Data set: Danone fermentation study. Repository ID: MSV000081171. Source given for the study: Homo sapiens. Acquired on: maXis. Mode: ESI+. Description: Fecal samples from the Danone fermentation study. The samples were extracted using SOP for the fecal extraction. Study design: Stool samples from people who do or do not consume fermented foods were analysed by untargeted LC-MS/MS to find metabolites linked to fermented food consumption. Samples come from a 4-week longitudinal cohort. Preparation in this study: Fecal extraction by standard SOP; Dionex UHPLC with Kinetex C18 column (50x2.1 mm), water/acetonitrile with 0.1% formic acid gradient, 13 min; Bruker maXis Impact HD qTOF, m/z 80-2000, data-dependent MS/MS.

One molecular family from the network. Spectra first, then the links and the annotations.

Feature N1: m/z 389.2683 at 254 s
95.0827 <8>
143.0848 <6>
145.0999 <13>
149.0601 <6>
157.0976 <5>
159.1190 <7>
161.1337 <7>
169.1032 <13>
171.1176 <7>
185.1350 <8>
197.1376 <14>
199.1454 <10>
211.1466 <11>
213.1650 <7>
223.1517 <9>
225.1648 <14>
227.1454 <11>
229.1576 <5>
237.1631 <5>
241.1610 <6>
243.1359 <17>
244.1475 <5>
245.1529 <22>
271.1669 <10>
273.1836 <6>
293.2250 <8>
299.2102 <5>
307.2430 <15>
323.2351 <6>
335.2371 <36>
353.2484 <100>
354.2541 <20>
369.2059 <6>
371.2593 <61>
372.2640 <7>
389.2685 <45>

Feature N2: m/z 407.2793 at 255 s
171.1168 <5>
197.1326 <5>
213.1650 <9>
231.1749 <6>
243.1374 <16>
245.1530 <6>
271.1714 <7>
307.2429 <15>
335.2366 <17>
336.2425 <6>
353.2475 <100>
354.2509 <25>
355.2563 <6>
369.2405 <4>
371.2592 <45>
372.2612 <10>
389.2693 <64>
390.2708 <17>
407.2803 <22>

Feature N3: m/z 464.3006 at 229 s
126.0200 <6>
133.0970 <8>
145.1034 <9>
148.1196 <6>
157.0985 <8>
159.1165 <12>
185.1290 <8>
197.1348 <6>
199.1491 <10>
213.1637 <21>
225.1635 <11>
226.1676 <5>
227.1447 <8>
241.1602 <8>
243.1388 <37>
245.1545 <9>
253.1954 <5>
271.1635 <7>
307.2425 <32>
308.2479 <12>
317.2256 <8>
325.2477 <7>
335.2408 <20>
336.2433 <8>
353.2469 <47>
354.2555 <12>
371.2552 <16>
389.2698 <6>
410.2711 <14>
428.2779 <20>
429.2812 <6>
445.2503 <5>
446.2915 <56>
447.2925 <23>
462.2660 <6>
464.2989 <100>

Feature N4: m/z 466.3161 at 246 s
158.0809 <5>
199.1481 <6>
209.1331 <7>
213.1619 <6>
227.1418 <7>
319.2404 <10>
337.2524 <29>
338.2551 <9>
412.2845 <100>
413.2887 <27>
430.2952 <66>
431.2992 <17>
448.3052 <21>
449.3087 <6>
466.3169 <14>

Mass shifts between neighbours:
N2 = N1 +H2O (18.0110)
N3 = N2 +C2H3NO (57.0213)
N4 = N2 +C2H5NO (59.0369)

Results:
N2: Losses: H2O (water) to 389.2693, H4O2 (two waters) to 371.2592. [M+H]+ of C24H38O5. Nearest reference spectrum 3-alpha-7-beta-12-keto, CC(CCC(=O)O)C1CCC2C3C(O)CC4CC(O)CCC4(C)C3CC(=O)C12C; the fit is partial, so an isomer is as likely. Alternative with the same formula: 7-Ketodeoxycholic acid (CC(CCC(=O)O)C1CCC2C3C(=O)CC4CC(O)CCC4(C)C3CC(O)C12C). Belongs to Lipids and lipid-like molecules / Steroids and steroid derivatives.
N1: Peaks explained: 371.2593 C24H35O3+, 353.2484 C24H33O2+. Composition C24H37O4+; not identified further. Likely class: Steroids and steroid derivatives. (p = 1.00) Possibly an in-source product of N2.
N3: Likely formula C26H41NO6 ([M+H]+, ion C26H42NO6+). Likely class: Steroids and steroid derivatives.
N4: [M+H]+ of glycocholic acid (C26H43NO6); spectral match. CC(CCC(=O)NCC(=O)O)C1CCC2C3C(O)CC4CC(O)CCC4(C)C3CC(O)C12C. Belongs to Lipids and lipid-like molecules / Steroids and steroid derivatives.
